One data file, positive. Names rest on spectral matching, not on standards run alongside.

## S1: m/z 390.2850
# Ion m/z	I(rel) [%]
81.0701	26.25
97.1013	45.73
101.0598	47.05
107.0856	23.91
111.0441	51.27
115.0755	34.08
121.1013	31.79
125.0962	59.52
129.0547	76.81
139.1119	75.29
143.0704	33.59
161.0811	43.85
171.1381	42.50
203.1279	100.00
Likely formula C20H36O6 ([M+NH4]+, ion C20H40NO6+). Likely class: Fatty Acyls. tR 655 s.
Assigned peaks: 81.0701 C6H9+; 97.1013 C7H13+; 101.0598 C5H9O2+; 107.0856 C8H11+; 111.0441 C6H7O2+; 115.0755 C6H11O2+; 121.1013 C9H13+; 125.0962 C8H13O+; 129.0547 C6H9O3+; 139.1119 C9H15O+; 143.0704 C7H11O3+; 161.0811 C7H13O4+; 171.1381 C10H19O2+; 203.1279 C10H19O4+

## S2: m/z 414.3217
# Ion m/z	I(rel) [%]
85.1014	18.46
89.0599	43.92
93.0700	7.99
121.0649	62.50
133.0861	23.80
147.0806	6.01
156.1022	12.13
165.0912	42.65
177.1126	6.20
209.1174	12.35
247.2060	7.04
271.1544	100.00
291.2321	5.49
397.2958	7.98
Ion formula C23H44NO5+; adduct and structure open. tR 648 s.
Assigned peaks: 85.1014 C6H13+; 93.0700 C7H9+; 121.0649 C8H9O+; 147.0806 C10H11O+; 156.1022 C8H14NO2+; 165.0912 C10H13O2+; 209.1174 C12H17O3+; 271.1544 C14H23O5+; 397.2958 C23H41O5+

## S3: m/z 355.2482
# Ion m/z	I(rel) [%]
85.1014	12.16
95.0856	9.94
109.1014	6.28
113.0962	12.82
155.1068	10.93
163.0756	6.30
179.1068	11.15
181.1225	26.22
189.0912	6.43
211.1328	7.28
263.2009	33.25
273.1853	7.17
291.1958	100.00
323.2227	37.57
Likely formula C20H34O5 ([M+H]+, ion C20H35O5+). tR 651 s.
Assigned peaks: 85.1014 C6H13+; 95.0856 C7H11+; 109.1014 C8H13+; 113.0962 C7H13O+; 155.1068 C9H15O2+; 163.0756 C10H11O2+; 179.1068 C11H15O2+; 181.1225 C11H17O2+; 189.0912 C12H13O2+; 211.1328 C12H19O3+; 263.2009 C17H27O2+; 273.1853 C18H25O2+; 291.1958 C18H27O3+; 323.2227 C19H31O4+

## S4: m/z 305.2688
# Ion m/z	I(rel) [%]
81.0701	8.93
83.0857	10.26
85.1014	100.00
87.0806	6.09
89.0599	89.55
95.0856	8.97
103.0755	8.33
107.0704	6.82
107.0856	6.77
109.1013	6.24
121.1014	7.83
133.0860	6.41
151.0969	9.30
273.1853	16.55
Likely formula C17H36O4 ([M+H]+, ion C17H37O4+). tR 646 s.
Assigned peaks: 81.0701 C6H9+; 83.0857 C6H11+; 85.1014 C6H13+; 87.0806 C5H11O+; 95.0856 C7H11+; 103.0755 C5H11O2+; 107.0704 C4H11O3+; 107.0856 C8H11+; 109.1013 C8H13+; 121.1014 C9H13+; 151.0969 C6H15O4+

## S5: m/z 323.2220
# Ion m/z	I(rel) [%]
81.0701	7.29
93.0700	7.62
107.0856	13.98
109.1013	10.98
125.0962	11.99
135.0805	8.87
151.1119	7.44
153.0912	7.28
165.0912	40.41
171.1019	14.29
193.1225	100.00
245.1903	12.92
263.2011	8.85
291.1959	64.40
Ion formula C19H31O4+; adduct and structure open. tR 650 s.
Assigned peaks: 81.0701 C6H9+; 93.0700 C7H9+; 107.0856 C8H11+; 109.1013 C8H13+; 125.0962 C8H13O+; 135.0805 C9H11O+; 151.1119 C10H15O+; 153.0912 C9H13O2+; 165.0912 C10H13O2+; 171.1019 C9H15O3+; 193.1225 C12H17O2+; 245.1903 C17H25O+; 263.2011 C17H27O2+; 291.1959 C18H27O3+

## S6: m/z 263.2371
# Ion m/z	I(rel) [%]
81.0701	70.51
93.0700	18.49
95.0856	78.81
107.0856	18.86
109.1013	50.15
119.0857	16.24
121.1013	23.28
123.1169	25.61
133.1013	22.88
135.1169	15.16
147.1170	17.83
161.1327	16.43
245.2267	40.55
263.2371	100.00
Ion formula C18H31O+; adduct and structure open. Likely class: Fatty Acyls. tR 641 s.
Assigned peaks: 81.0701 C6H9+; 93.0700 C7H9+; 95.0856 C7H11+; 107.0856 C8H11+; 109.1013 C8H13+; 119.0857 C9H11+; 121.1013 C9H13+; 123.1169 C9H15+; 133.1013 C10H13+; 135.1169 C10H15+; 147.1170 C11H15+; 161.1327 C12H17+; 245.2267 C18H29+; 263.2371 C18H31O+ (precursor)

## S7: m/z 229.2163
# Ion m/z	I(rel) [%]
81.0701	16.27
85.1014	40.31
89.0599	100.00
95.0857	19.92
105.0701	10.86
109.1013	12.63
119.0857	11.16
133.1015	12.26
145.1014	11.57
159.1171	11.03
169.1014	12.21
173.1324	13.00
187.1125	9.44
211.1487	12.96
Likely formula C14H28O2 ([M+H]+, ion C14H29O2+). tR 642 s.
Assigned peaks: 81.0701 C6H9+; 85.1014 C6H13+; 95.0857 C7H11+; 109.1013 C8H13+
Ranked candidates for C14H28O2 [M+H]+: 0.09 Decyl butyrate, CCCCCCCCCCOC(=O)CCC; 0.07 Decyl isobutyrate, CCCCCCCCCCOC(=O)C(C)C; 0.84 none of these

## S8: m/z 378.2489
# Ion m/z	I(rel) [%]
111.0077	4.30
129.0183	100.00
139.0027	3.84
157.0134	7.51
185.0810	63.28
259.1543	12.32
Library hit: Tributyl citrate; C18H32O7; [M+NH4]+; CCCCOC(=O)CC(O)(CC(=O)OCCCC)C(=O)OCCCC. tR 644 s.
Assigned peaks: 111.0077 C5H3O3+; 129.0183 C5H5O4+; 157.0134 C6H5O5+; 185.0810 C9H13O4+; 259.1543 C13H23O5+

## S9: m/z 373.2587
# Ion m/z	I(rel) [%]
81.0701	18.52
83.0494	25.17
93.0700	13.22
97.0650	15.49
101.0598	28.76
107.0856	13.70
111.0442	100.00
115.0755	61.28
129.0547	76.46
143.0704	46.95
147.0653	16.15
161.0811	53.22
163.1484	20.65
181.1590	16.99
Likely formula C20H36O6 ([M+H]+, ion C20H37O6+). tR 652 s.
Assigned peaks: 81.0701 C6H9+; 83.0494 C5H7O+; 93.0700 C7H9+; 97.0650 C6H9O+; 101.0598 C5H9O2+; 107.0856 C8H11+; 111.0442 C6H7O2+; 115.0755 C6H11O2+; 129.0547 C6H9O3+; 143.0704 C7H11O3+; 147.0653 C6H11O4+; 161.0811 C7H13O4+; 163.1484 C12H19+; 181.1590 C12H21O+

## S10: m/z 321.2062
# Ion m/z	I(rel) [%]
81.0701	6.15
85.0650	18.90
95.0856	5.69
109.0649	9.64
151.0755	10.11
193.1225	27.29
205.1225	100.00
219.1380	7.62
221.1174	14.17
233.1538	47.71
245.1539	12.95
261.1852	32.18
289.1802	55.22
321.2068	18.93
Ion formula C19H29O4+; adduct and structure open. tR 643 s.
Assigned peaks: 81.0701 C6H9+; 85.0650 C5H9O+; 95.0856 C7H11+; 109.0649 C7H9O+; 151.0755 C9H11O2+; 193.1225 C12H17O2+; 205.1225 C13H17O2+; 219.1380 C14H19O2+; 221.1174 C13H17O3+; 233.1538 C15H21O2+; 245.1539 C16H21O2+; 261.1852 C17H25O2+; 289.1802 C18H25O3+; 321.2068 C19H29O4+ (precursor)

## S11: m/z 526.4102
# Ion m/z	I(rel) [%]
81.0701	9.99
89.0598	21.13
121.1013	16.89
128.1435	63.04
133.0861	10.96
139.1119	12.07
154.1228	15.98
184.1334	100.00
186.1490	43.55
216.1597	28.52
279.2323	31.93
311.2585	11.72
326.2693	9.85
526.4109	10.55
Tentative composition C30H56NO6+. This ion alone may not settle the call. tR 658 s.
Assigned peaks: 81.0701 C6H9+; 121.1013 C9H13+; 128.1435 C8H18N+; 139.1119 C9H15O+; 154.1228 C9H16NO+; 184.1334 C10H18NO2+; 186.1490 C10H20NO2+; 216.1597 C11H22NO3+; 279.2323 C18H31O2+; 311.2585 C19H35O3+; 326.2693 C19H36NO3+; 526.4109 C30H56NO6+ (precursor)

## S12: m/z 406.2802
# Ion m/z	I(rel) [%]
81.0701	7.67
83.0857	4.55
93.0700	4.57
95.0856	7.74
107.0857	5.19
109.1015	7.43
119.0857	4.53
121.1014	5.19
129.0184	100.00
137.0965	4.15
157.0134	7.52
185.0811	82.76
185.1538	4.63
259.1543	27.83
Likely formula C20H36O7 ([M+NH4]+, ion C20H40NO7+). Likely class: Carboxylic acids and derivatives. tR 641 s.
Assigned peaks: 81.0701 C6H9+; 83.0857 C6H11+; 93.0700 C7H9+; 95.0856 C7H11+; 107.0857 C8H11+; 109.1015 C8H13+; 119.0857 C9H11+; 121.1014 C9H13+; 129.0184 C5H5O4+; 137.0965 C9H13O+; 157.0134 C6H5O5+; 185.0811 C9H13O4+; 185.1538 C11H21O2+; 259.1543 C13H23O5+
Ranked candidates for C20H36O7 [M+NH4]+: 0.28 CCCCCCOC(=O)C(O)(CC(=O)OCCCC)CC(=O)OCCCC; 0.15 CCCCCCOC(=O)CC(O)(CC(=O)OCCCC)C(=O)OCCCC (in silico); 0.04 tributyl 2-ethoxypropane-1,2,3-tricarboxylate, CCCCOC(=O)CC(CC(=O)OCCCC)(OCC)C(=O)OCCCC; 0.53 none of these

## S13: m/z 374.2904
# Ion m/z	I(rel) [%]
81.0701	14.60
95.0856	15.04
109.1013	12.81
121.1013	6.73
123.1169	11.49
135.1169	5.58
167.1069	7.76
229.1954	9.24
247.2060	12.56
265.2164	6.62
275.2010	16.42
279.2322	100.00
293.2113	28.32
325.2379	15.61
Likely formula C20H36O5 ([M+NH4]+, ion C20H40NO5+). tR 643 s.
Assigned peaks: 81.0701 C6H9+; 95.0856 C7H11+; 109.1013 C8H13+; 121.1013 C9H13+; 123.1169 C9H15+; 135.1169 C10H15+; 167.1069 C10H15O2+; 229.1954 C17H25+; 247.2060 C17H27O+; 265.2164 C17H29O2+; 275.2010 C18H27O2+; 279.2322 C18H31O2+; 293.2113 C18H29O3+; 325.2379 C19H33O4+

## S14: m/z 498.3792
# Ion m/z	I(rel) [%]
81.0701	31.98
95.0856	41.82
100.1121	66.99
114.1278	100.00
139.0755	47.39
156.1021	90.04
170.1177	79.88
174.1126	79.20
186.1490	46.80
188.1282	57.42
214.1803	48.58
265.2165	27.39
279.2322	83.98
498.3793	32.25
Tentative composition C28H52NO6+. tR 643 s.
Assigned peaks: 81.0701 C6H9+; 95.0856 C7H11+; 100.1121 C6H14N+; 114.1278 C7H16N+; 139.0755 C8H11O2+; 156.1021 C8H14NO2+; 170.1177 C9H16NO2+; 174.1126 C8H16NO3+; 186.1490 C10H20NO2+; 188.1282 C9H18NO3+; 214.1803 C12H24NO2+; 265.2165 C17H29O2+; 279.2322 C18H31O2+; 498.3793 C28H52NO6+ (precursor)

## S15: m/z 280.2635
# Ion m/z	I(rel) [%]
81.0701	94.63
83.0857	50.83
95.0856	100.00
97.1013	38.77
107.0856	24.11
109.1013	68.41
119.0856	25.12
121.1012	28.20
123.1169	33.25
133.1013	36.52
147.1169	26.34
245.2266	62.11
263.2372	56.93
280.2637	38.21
Ion formula C18H34NO+; adduct and structure open. tR 640 s.
Assigned peaks: 81.0701 C6H9+; 83.0857 C6H11+; 95.0856 C7H11+; 97.1013 C7H13+; 107.0856 C8H11+; 109.1013 C8H13+; 119.0856 C9H11+; 121.1012 C9H13+; 123.1169 C9H15+; 133.1013 C10H13+; 147.1169 C11H15+; 245.2266 C18H29+; 263.2372 C18H31O+; 280.2637 C18H34NO+ (precursor)

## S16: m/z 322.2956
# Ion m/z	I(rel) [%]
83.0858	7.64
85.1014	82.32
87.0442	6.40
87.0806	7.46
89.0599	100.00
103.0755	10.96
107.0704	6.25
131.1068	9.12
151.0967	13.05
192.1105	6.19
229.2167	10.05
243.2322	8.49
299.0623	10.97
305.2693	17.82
Likely formula C17H36O4 ([M+NH4]+, ion C17H40NO4+). tR 647 s.
Assigned peaks: 83.0858 C6H11+; 85.1014 C6H13+; 87.0442 C4H7O2+; 87.0806 C5H11O+; 103.0755 C5H11O2+; 107.0704 C4H11O3+; 131.1068 C7H15O2+; 151.0967 C6H15O4+; 229.2167 C14H29O2+; 243.2322 C15H31O2+; 305.2693 C17H37O4+
Ranked candidates for C17H36O4 [M+NH4]+: 0.16 CCCCCCCCCCOCCOCCOCC(C)O (in silico); 0.84 none of these

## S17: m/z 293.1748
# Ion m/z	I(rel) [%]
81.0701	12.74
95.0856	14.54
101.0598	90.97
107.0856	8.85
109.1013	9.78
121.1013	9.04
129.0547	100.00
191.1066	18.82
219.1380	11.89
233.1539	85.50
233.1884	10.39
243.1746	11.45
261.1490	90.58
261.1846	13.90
Likely formula C17H24O4 ([M+H]+, ion C17H25O4+). tR 642 s.
Assigned peaks: 81.0701 C6H9+; 95.0856 C7H11+; 101.0598 C5H9O2+; 107.0856 C8H11+; 109.1013 C8H13+; 121.1013 C9H13+; 129.0547 C6H9O3+; 191.1066 C12H15O2+; 219.1380 C14H19O2+; 233.1539 C15H21O2+; 261.1490 C16H21O3+
Ranked candidates for C17H24O4 [M+H]+: 0.11 COC(=O)CCCC(=O)c1cc(C(C)C)c(OC)cc1C; 0.06 methyl 5-(4-ethoxy-2,3,6-trimethylphenyl)-5-oxopentanoate, CCOc1cc(C)c(C(=O)CCCC(=O)OC)c(C)c1C; 0.83 none of these

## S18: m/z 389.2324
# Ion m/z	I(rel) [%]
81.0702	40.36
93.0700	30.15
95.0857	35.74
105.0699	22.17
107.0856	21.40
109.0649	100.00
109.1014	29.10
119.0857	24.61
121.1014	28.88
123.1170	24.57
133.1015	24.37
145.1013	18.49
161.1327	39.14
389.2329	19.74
Ion formula C23H33O5+; adduct and structure open. tR 653 s.
Assigned peaks: 81.0702 C6H9+; 93.0700 C7H9+; 95.0857 C7H11+; 105.0699 C8H9+; 107.0856 C8H11+; 109.0649 C7H9O+; 109.1014 C8H13+; 119.0857 C9H11+; 121.1014 C9H13+; 123.1170 C9H15+; 133.1015 C10H13+; 145.1013 C11H13+; 161.1327 C12H17+; 389.2329 C23H33O5+ (precursor)

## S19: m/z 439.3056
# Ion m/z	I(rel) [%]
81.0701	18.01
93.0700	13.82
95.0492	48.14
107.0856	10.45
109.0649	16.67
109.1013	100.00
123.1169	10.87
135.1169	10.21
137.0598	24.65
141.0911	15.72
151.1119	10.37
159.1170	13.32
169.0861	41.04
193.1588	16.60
Ion formula C25H43O6+; adduct and structure open. tR 655 s.
Assigned peaks: 81.0701 C6H9+; 93.0700 C7H9+; 95.0492 C6H7O+; 107.0856 C8H11+; 109.0649 C7H9O+; 109.1013 C8H13+; 123.1169 C9H15+; 135.1169 C10H15+; 137.0598 C8H9O2+; 141.0911 C8H13O2+; 151.1119 C10H15O+; 159.1170 C12H15+; 169.0861 C9H13O3+; 193.1588 C13H21O+

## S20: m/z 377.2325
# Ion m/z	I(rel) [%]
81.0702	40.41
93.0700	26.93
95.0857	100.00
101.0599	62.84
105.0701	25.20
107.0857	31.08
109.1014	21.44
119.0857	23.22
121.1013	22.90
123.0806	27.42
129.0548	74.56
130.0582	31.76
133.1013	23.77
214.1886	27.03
Ion formula C22H33O5+; adduct and structure open. tR 644 s.
Assigned peaks: 81.0702 C6H9+; 93.0700 C7H9+; 95.0857 C7H11+; 101.0599 C5H9O2+; 105.0701 C8H9+; 107.0857 C8H11+; 109.1014 C8H13+; 119.0857 C9H11+; 121.1013 C9H13+; 123.0806 C8H11O+; 129.0548 C6H9O3+; 133.1013 C10H13+

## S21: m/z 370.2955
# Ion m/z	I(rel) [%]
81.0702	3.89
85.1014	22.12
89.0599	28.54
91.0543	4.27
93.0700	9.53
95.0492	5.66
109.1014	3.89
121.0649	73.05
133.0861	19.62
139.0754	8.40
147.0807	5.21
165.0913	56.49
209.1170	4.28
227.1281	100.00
Likely formula C21H36O4 ([M+NH4]+, ion C21H40NO4+). tR 649 s.
Assigned peaks: 85.1014 C6H13+; 91.0543 C7H7+; 93.0700 C7H9+; 95.0492 C6H7O+; 121.0649 C8H9O+; 139.0754 C8H11O2+; 147.0807 C10H11O+; 165.0913 C10H13O2+; 227.1281 C12H19O4+
Ranked candidates for C21H36O4 [M+NH4]+: 0.29 CCCCCCC(C)(C)c1ccc(OCCOCCOCCO)cc1; 0.71 none of these

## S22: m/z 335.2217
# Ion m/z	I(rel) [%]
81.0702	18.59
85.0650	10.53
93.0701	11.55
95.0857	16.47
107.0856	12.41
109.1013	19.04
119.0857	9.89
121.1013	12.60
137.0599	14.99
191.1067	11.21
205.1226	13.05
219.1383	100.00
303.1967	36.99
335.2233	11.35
Ion formula C20H31O4+; adduct and structure open. tR 654 s.
Assigned peaks: 81.0702 C6H9+; 85.0650 C5H9O+; 93.0701 C7H9+; 95.0857 C7H11+; 107.0856 C8H11+; 109.1013 C8H13+; 119.0857 C9H11+; 121.1013 C9H13+; 137.0599 C8H9O2+; 191.1067 C12H15O2+; 205.1226 C13H17O2+; 219.1383 C14H19O2+; 303.1967 C19H27O3+; 335.2233 C20H31O4+ (precursor)

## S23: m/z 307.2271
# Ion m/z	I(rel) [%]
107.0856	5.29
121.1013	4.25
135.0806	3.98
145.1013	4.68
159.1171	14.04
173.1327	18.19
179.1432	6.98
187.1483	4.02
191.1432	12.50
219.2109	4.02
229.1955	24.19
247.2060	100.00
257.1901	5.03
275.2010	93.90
Likely formula C19H30O3 ([M+H]+, ion C19H31O3+). tR 646 s.
Assigned peaks: 107.0856 C8H11+; 121.1013 C9H13+; 145.1013 C11H13+; 159.1171 C12H15+; 173.1327 C13H17+; 179.1432 C12H19O+; 187.1483 C14H19+; 191.1432 C13H19O+; 219.2109 C16H27+; 229.1955 C17H25+; 247.2060 C17H27O+; 257.1901 C18H25O+; 275.2010 C18H27O2+

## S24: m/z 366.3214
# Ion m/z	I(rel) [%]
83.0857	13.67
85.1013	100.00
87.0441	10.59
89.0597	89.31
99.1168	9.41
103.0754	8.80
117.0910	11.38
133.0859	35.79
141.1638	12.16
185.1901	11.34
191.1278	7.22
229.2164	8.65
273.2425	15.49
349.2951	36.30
Likely formula C19H40O5 ([M+NH4]+, ion C19H44NO5+). Likely class: Organooxygen compounds. tR 638 s.
Assigned peaks: 83.0857 C6H11+; 85.1013 C6H13+; 87.0441 C4H7O2+; 99.1168 C7H15+; 103.0754 C5H11O2+; 117.0910 C6H13O2+; 141.1638 C10H21+; 185.1901 C12H25O+; 191.1278 C9H19O4+; 273.2425 C16H33O3+; 349.2951 C19H41O5+

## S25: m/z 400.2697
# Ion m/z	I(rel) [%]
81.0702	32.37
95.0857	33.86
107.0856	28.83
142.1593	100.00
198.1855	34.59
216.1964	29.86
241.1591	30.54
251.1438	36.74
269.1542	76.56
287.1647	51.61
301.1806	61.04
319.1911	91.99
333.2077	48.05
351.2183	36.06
Ion formula C21H38NO6+; adduct and structure open. tR 635 s.
Assigned peaks: 81.0702 C6H9+; 95.0857 C7H11+; 107.0856 C8H11+; 198.1855 C12H24NO+; 216.1964 C12H26NO2+; 269.1542 C18H21O2+; 287.1647 C18H23O3+; 301.1806 C19H25O3+; 319.1911 C19H27O4+

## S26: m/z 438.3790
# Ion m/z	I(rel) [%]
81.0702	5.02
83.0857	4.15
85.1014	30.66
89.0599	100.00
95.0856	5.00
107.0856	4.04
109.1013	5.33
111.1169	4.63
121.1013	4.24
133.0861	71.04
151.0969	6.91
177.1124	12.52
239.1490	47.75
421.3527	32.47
Likely formula C23H48O6 ([M+NH4]+, ion C23H52NO6+). Likely class: Organooxygen compounds. tR 658 s.
Assigned peaks: 81.0702 C6H9+; 83.0857 C6H11+; 85.1014 C6H13+; 95.0856 C7H11+; 107.0856 C8H11+; 109.1013 C8H13+; 111.1169 C8H15+; 121.1013 C9H13+; 151.0969 C6H15O4+; 239.1490 C10H23O6+; 421.3527 C23H49O6+
Ranked candidates for C23H48O6 [M+NH4]+: 0.30 2-[2-[2-[2-(2-tridecoxyethoxy)ethoxy]ethoxy]ethoxy]ethanol, CCCCCCCCCCCCCOCCOCCOCCOCCOCCO; 0.70 none of these

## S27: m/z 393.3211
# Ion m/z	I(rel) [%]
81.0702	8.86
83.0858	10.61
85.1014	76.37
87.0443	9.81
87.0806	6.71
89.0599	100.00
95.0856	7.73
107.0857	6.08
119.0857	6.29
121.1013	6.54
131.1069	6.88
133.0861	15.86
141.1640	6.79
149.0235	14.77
Likely formula C21H44O6 ([M+H]+, ion C21H45O6+). Likely class: Organooxygen compounds. tR 639 s.
Assigned peaks: 81.0702 C6H9+; 83.0858 C6H11+; 85.1014 C6H13+; 87.0443 C4H7O2+; 87.0806 C5H11O+; 95.0856 C7H11+; 107.0857 C8H11+; 119.0857 C9H11+; 121.1013 C9H13+; 131.1069 C7H15O2+; 141.1640 C10H21+

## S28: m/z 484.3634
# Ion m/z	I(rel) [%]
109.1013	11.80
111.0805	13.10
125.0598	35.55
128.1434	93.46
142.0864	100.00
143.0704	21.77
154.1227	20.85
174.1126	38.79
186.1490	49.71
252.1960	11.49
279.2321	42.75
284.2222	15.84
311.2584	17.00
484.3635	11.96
Ion formula C27H50NO6+; adduct and structure open. tR 639 s.
Assigned peaks: 109.1013 C8H13+; 111.0805 C7H11O+; 125.0598 C7H9O2+; 128.1434 C8H18N+; 142.0864 C7H12NO2+; 143.0704 C7H11O3+; 154.1227 C9H16NO+; 174.1126 C8H16NO3+; 186.1490 C10H20NO2+; 252.1960 C15H26NO2+; 279.2321 C18H31O2+; 284.2222 C16H30NO3+; 311.2584 C19H35O3+; 484.3635 C27H50NO6+ (precursor)

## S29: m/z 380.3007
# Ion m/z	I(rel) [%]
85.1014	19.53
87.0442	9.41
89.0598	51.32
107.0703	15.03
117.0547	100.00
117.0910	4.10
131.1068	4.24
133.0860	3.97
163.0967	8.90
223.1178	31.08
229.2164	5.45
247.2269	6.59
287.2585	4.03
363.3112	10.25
Likely formula C19H38O6 ([M+NH4]+, ion C19H42NO6+). tR 652 s.
Assigned peaks: 85.1014 C6H13+; 87.0442 C4H7O2+; 89.0598 C4H9O2+; 107.0703 C4H11O3+; 117.0547 C5H9O3+; 117.0910 C6H13O2+; 131.1068 C7H15O2+; 163.0967 C7H15O4+; 223.1178 C9H19O6+; 229.2164 C14H29O2+; 247.2269 C14H31O3+; 287.2585 C17H35O3+
Ranked candidates for C19H38O6 [M+NH4]+: 0.46 methyl 2-[2-[2-(2-decoxyethoxy)ethoxy]ethoxy]acetate, CCCCCCCCCCOCCOCCOCCOCC(=O)OC; 0.54 none of these

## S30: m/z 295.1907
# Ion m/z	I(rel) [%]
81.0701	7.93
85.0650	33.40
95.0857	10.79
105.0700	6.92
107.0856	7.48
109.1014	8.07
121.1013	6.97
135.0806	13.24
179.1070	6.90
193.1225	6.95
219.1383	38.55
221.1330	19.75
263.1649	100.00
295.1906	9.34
Likely formula C17H26O4 ([M+H]+, ion C17H27O4+). tR 634 s.
Assigned peaks: 81.0701 C6H9+; 85.0650 C5H9O+; 95.0857 C7H11+; 105.0700 C8H9+; 107.0856 C8H11+; 109.1014 C8H13+; 121.1013 C9H13+; 135.0806 C9H11O+; 179.1070 C11H15O2+; 193.1225 C12H17O2+; 219.1383 C14H19O2+; 263.1649 C16H23O3+; 295.1906 C17H27O4+ (precursor)

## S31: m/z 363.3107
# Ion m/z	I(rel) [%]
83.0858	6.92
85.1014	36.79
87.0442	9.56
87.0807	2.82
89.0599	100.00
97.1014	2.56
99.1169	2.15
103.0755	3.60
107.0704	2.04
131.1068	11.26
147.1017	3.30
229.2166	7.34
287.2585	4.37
Likely formula C20H42O5 ([M+H]+, ion C20H43O5+). tR 654 s.
Assigned peaks: 83.0858 C6H11+; 85.1014 C6H13+; 87.0442 C4H7O2+; 131.1068 C7H15O2+; 229.2166 C14H29O2+; 287.2585 C17H35O3+

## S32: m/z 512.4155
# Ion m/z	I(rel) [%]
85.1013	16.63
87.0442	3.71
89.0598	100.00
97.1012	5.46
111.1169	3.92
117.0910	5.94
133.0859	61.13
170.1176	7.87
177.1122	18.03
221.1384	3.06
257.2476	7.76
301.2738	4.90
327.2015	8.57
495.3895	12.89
Ion formula C26H58NO8+; adduct and structure open. tR 657 s.
Assigned peaks: 85.1013 C6H13+; 89.0598 C4H9O2+; 97.1012 C7H13+; 117.0910 C6H13O2+; 133.0859 C6H13O3+; 170.1176 C9H16NO2+; 177.1122 C8H17O4+; 257.2476 C16H33O2+; 327.2015 C14H31O8+; 495.3895 C26H55O8+

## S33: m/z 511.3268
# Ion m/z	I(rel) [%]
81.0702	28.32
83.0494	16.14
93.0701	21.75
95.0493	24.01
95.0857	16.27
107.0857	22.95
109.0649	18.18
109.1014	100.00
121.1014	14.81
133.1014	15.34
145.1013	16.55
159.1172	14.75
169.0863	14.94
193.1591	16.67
Ion formula C28H47O8+; adduct and structure open. tR 648 s.
Assigned peaks: 81.0702 C6H9+; 83.0494 C5H7O+; 93.0701 C7H9+; 95.0493 C6H7O+; 95.0857 C7H11+; 107.0857 C8H11+; 109.0649 C7H9O+; 109.1014 C8H13+; 121.1014 C9H13+; 133.1014 C10H13+; 145.1013 C11H13+; 159.1172 C12H15+; 169.0863 C9H13O3+; 193.1591 C13H21O+

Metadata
Source given for the study: environmental samples
Mass spectrometer: Q Exactive
Study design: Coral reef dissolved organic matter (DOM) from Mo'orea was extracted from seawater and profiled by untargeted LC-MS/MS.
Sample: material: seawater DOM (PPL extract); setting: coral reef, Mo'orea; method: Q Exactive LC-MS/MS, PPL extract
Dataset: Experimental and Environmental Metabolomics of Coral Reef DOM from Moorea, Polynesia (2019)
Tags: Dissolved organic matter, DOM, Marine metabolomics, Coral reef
